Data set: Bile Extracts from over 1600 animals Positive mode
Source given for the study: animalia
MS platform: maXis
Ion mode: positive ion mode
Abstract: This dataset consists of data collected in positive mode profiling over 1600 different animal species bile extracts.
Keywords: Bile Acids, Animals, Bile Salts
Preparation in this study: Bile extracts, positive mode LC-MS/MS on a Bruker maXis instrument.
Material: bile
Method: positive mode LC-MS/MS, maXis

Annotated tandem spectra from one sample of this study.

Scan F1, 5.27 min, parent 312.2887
very strong [> 70 %]: [294.2774 [C19H36NO+]]
medium [10–30 %]: [149.0217, 295.2787, 266.2822 [C18H36N+], 264.2686 [C18H34N+], 312.2897 [precursor]]
weak [≤ 10 %]: [276.2679 [C19H34N+], 267.2907, 262.2549]
Annotation?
Composition C19H38NO2+; not identified further. Estimated probability 1.00.

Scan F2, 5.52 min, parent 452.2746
very strong [> 70 %]: [311.2567 [C19H35O3+], 184.0723 [C5H15NO4P+]]
strong [30–70 %]: [104.1046]
medium [10–30 %]: [312.2483, 280.2579]
weak [≤ 10 %]: [265.1851, 237.2090, 102.0475, 390.3104, 124.9868, 184.0337, 235.1062, 155.0138, 313.2684, 357.2702, 450.2885, 199.0988, 135.1143, 182.0985, 109.0996, 139.1129, 336.2160 [C19H30NO4+], 143.0700 [C7H11O3+], 177.1194, 212.1464, 185.0711, 203.1489, 95.0871]
Annotation?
Composition C21H43NO7P+; not identified further. Estimated probability 0.98.

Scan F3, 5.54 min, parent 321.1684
very strong [> 70 %]: [193.0860 [C11H13O3+]]
strong [30–70 %]: [178.0619 [C10H10O3+•], 275.1652 [C17H23O3+], 303.1584 [C18H23O4+]]
medium [10–30 %]: [247.1336 [C15H19O3+], 151.0749 [C9H11O2+], 139.0738, 194.0872, 179.0670, 206.1277, 276.1667]
weak [≤ 10 %]: [175.0748 [C11H11O2+], 163.0758 [C10H11O2+], 165.0898 [C10H13O2+], 277.1717, 257.1505, 304.1532, 206.0552, 248.1286, 191.0790, 247.1753]
Annotation?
Ion C18H25O5+, likely [M+H]+ of C18H24O5; structure open. Estimated probability 0.85.
Candidates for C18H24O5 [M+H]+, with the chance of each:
4-(5-cyclohexyl-2,4-dimethoxyphenyl)-4-oxobutanoic acid, COc1cc(OC)c(C2CCCCC2)cc1C(=O)CCC(=O)O 0.10
COc1cc(OC)c(C(=O)CCC(=O)O)cc1CC1CCCC1 0.03
something else 0.87

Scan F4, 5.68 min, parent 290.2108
very strong [> 70 %]: [178.0864 [C10H12NO2+]]
medium [10–30 %]: [234.1487 [C14H20NO2+], 179.0859]
weak [≤ 10 %]: [235.1498, 184.0725, 190.9627, 216.9782, 149.0233]
Annotation?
Composition C18H28NO2+; not identified further. Estimated probability 0.98.

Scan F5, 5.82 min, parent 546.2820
very strong [> 70 %]: [184.0728 [C5H15NO4P+]]
medium [10–30 %]: [361.2717 [C23H37O3+], 104.1051]
weak [≤ 10 %]: [173.0212 [C3H10O6P+], 185.0761, 203.1802 [C15H23+], 98.9842 [H4O4P+], 544.3409, 124.9995 [C2H6O4P+], 287.2378 [C20H31O+]]
Best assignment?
Ion C26H45NO9P+, likely [M+H]+ of C26H44NO9P; structure open. Estimated probability 0.95.

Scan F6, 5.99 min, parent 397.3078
very strong [> 70 %]: [379.2979 [C27H39O+], 213.1630 [C16H21+], 295.2417 [C22H31+], 199.1472 [C15H19+]]
strong [30–70 %]: [187.1475 [C14H19+], 201.1642 [C15H21+], 185.1327 [C14H17+], 147.1143, 159.1164 [C12H15+], 145.0995, 253.1956 [C19H25+], 161.1314 [C12H17+], 227.1791 [C17H23+], 107.0855 [C8H11+], 133.0996, 397.3134 [precursor], 171.1173 [C13H15+], 197.1298, 173.1316 [C13H17+], 361.2848, 183.1183]
medium [10–30 %]: [251.1763, 267.2095 [C20H27+], 125.0999, 157.1002 [C12H13+], 255.2094 [C19H27+], 380.3043 [C27H40O+•], 121.0991]
Which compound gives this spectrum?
Composition C27H41O2+; not identified further. Estimated probability 1.00.

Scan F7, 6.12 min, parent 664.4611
very strong [> 70 %]: [277.2146 [C18H29O2+], 233.1887 [C16H25O+]]
strong [30–70 %]: [133.0851 [C6H13O3+]]
medium [10–30 %]: [165.0902 [C10H13O2+], 177.1107 [C8H17O4+], 209.1179 [C12H17O3+], 234.1922, 121.0637 [C8H9O+], 278.2182, 147.0785, 221.1406 [C13H19NO2+•], 664.4601 [precursor], 191.1060 [C12H15O2+]]
weak [≤ 10 %]: [647.4429, 321.2435 [C20H33O3+], 259.2053 [C18H27O+], 163.1155, 275.2056, 184.0700, 283.1707, 535.3129 [C26H47O11+], 239.1385, 193.1165, 337.2750]
Annotation?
Ion C34H66NO11+, likely [M+NH4]+ of C34H62O11; structure open. Estimated probability 0.95.
Candidates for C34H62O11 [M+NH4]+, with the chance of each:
Oxtoxynol-10, CC(C)(C)CC(C)(C)c1ccc(OCCOCCOCCOCCOCCOCCOCCOCCOCCOCCO)cc1 0.47
CCCCCCCCc1ccc(OCCOCCOCCOCCOCCOCCOCCOCCOCCOCCO)cc1 0.09
CCCCCC(C)(C)c1ccc(OCCOCCOCCOCCOCCOCCOCCOCCOCCOCCO)cc1 0.03
something else 0.41

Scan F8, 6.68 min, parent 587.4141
very strong [> 70 %]: [261.2205 [C18H29O+], 247.2046 [C17H27O+]]
strong [30–70 %]: [291.2313 [C19H31O2+], 121.0645 [C8H9O+], 305.2473 [C20H33O2+], 133.0850, 165.0906 [C10H13O2+], 147.0802 [C10H11O+]]
medium [10–30 %]: [177.1120, 209.1168 [C12H17O3+], 149.0959 [C10H13O+], 135.0789, 262.2254, 306.2509, 163.1109 [C11H15O+]]
weak [≤ 10 %]: [447.2578 [C22H39O9+], 191.1067 [C12H15O2+], 221.1398, 573.3947 [C31H57O9+], 292.2340, 193.1209 [C12H17O2+], 248.2067, 335.2525, 287.2359 [C20H31O+], 119.0502, 135.1168 [C10H15+], 211.1341, 273.2244]
Annotation?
C32H59O9+ fits the precursor and fragments; [M+H]+ of C32H58O9. Structure not assigned.

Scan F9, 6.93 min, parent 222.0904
very strong [> 70 %]: [222.0903 [precursor]]
strong [30–70 %]: [105.0322 [C7H5O+]]
medium [10–30 %]: [204.0806 [C15H10N+]]
weak [≤ 10 %]: [106.0373, 178.0738, 179.0847 [C14H11+], 177.0703 [C14H9+]]
What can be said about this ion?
Ion C15H12NO+, likely [M+H]+ of C15H11NO; structure open. Estimated probability 0.97.
Candidates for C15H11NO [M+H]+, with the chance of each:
2,5-Diphenyloxazole, c1ccc(-c2cnc(-c3ccccc3)o2)cc1 0.29
3-phenylisochromen-1-imine, N=c1oc(-c2ccccc2)cc2ccccc12 0.07
3-oxo-2,3-diphenylpropanenitrile, N#CC(C(=O)c1ccccc1)c1ccccc1 0.07
something else 0.57

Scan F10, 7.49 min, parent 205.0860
very strong [> 70 %]: [149.0225 [C8H5O3+]]
medium [10–30 %]: [121.0290 [C7H5O2+], 150.0281]
Identity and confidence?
Composition C12H13O3+; not identified further. Estimated probability 0.99.
Candidates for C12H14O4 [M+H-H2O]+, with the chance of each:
Monobutyl phthalate, CCCCOC(=O)c1ccccc1C(=O)O 0.21
something else 0.79

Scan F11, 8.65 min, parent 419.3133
very strong [> 70 %]: [149.0223 [C8H5O3+]]
weak [≤ 10 %]: [150.0244]
Best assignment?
Composition C26H43O4+; not identified further. Estimated probability 0.97.

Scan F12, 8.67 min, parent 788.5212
very strong [> 70 %]: [647.5016 [C43H67O4+]]
strong [30–70 %]: [184.0743 [C12H10NO+], 648.5046]
medium [10–30 %]: [361.2684, 649.5131, 203.1782 [C15H23+], 119.0842 [C9H11+], 330.2773 [C22H36NO+], 133.1016 [C10H13+]]
weak [≤ 10 %]: [131.0825, 263.2365 [C18H31O+], 786.4991, 201.1620 [C15H21+], 785.4977, 785.5405, 147.1195, 337.2623, 385.2771, 362.2756, 123.1149, 187.1517, 157.1032, 135.1124, 175.1496, 354.2711, 269.2206]
What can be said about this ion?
Composition C45H75NO8P+; not identified further. Estimated probability 0.97.
